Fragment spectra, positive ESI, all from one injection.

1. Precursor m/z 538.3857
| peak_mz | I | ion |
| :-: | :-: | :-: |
| 104.1071 | 510 | C5H14NO+ |
| 149.0448 | 48 |  |
| 184.0732 | 1000 | C5H15NO4P+ |
| 258.1098 | 23 |  |
| 281.0511 | 29 |  |
| 283.0485 | 37 |  |
| 299.0617 | 42 |  |
| 301.0591 | 52 |  |
| 355.3206 | 23 |  |
| 417.0348 | 39 |  |
| 520.3755 | 102 | C27H55NO6P+ (H2O lost) |
| 538.3864 | 175 | C27H57NO7P+ (precursor) |
Annotation: Level 3: LPC 19:0 | C27H56NO7P | [M+H]+. Elutes at 1515 s.

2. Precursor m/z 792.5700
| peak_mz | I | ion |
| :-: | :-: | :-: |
| 509.3775 | 23 |  |
| 605.5873 | 125 | C40H77O3+ |
| 606.6213 | 154 | C40H80NO2+ |
| 607.5641 | 1000 | C39H75O4+ |
| 651.6033 | 67 |  |
| 774.6002 | 115 |  |
| 775.6696 | 22 |  |
Annotation: phosphatidylserine; PS 36:0; C42H82NO10P; [M+H]+. Sum composition; the individual chains are not resolved. Elutes at 1684 s.

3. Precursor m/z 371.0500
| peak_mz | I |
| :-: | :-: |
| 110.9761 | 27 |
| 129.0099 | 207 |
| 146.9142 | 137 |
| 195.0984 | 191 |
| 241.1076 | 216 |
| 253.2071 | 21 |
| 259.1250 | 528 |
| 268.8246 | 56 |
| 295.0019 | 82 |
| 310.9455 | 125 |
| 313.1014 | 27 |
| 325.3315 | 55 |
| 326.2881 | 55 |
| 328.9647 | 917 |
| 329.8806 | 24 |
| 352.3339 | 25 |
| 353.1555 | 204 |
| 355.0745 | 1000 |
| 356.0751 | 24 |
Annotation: No confident match or formula. Elutes at 1979 s.

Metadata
Sample origin: Mus musculus
Instrument: LTQ Orbitrap Velos
Sample: time: 1 days; method: lipidomics LC-MS/MS positive mode, LTQ Orbitrap Velos; material: lung
Dataset: Mouse lung lipidome response to a wild type infectious clone of H7N9 Influenza virus and mutants
Keywords: omics, lipidomics, H7N9
